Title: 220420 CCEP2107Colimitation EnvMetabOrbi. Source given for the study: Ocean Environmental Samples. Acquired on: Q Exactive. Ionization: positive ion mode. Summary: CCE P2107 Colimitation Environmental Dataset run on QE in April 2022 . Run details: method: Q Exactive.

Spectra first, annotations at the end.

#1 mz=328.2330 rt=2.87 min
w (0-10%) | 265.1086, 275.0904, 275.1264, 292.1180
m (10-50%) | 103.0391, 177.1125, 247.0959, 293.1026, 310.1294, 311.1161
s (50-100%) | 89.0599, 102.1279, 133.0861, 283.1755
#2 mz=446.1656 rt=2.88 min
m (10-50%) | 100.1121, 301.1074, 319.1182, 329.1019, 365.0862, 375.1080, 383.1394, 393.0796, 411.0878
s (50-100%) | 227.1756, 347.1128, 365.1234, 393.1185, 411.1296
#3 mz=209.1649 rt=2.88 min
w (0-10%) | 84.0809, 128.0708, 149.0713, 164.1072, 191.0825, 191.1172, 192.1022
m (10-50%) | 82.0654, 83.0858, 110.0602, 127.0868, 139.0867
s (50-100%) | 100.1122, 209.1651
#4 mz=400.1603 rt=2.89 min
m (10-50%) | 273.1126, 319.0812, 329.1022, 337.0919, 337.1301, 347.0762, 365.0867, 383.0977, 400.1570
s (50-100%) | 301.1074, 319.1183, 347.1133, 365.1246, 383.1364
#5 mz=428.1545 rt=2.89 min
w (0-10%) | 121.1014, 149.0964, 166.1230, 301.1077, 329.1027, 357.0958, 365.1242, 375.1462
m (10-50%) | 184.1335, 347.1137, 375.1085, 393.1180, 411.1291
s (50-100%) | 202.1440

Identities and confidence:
1 (328.2330): Ion formula C14H34NO7+; adduct and structure open. Class: Organooxygen compounds.
Peaks:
283.1755 C12H27O7+ loss of C2H7N
177.1125 C8H17O4+
133.0861 C6H13O3+
103.0391 C4H7O3+
89.0599 C4H9O2+
2 (446.1656): Ion formula C19H28NO11+; adduct and structure open.
Peaks:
411.1296 C19H23O10+ loss of H2O + NH3
393.1185 C19H21O9+ loss of 2 H2O + NH3
375.1080 C19H19O8+ loss of H9NO3
365.1234 C18H21O8+ loss of CH7NO3
365.0862 C17H17O9+ loss of C2H11NO2
347.1128 C18H19O7+ loss of CH9NO4
329.1019 C18H17O6+
319.1182 C17H19O6+
301.1074 C17H17O5+
3 (209.1649): Ion formula C12H21N2O+; adduct and structure open.
Peaks:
209.1651 precursor
164.1072 C10H14NO+ loss of C2H7N
139.0867 C7H11N2O+ loss of C5H10
127.0868 C6H11N2O+ loss of C6H10
110.0602 C6H8NO+ loss of C6H13N
100.1122 C6H14N+
83.0858 C6H11+
82.0654 C5H8N+
4 (400.1603): Ion C18H26NO9+, likely [M+NH4]+ of C18H22O9; structure open.
Peaks:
400.1570 precursor
365.1246 C18H21O8+ loss of H2O + NH3
347.1133 C18H19O7+ loss of 2 H2O + NH3
337.0919 C16H17O8+ loss of C2H9NO
329.1022 C18H17O6+ loss of H9NO3
319.1183 C17H19O6+ loss of CH7NO3
319.0812 C16H15O7+ loss of C2H11NO2
301.1074 C17H17O5+ loss of CH9NO4
273.1126 C16H17O4+
5 (428.1545): Ion formula C19H26NO10+; adduct and structure open.
Peaks:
411.1291 C19H23O10+ loss of NH3
393.1180 C19H21O9+ loss of H2O + NH3
375.1085 C19H19O8+ loss of 2 H2O + NH3
365.1242 C18H21O8+ loss of CH5NO2
347.1137 C18H19O7+ loss of CH7NO3
329.1027 C18H17O6+ loss of CH9NO4
301.1077 C17H17O5+
202.1440 C10H20NO3+
184.1335 C10H18NO2+
166.1230 C10H16NO+
149.0964 C10H13O+
121.1014 C9H13+
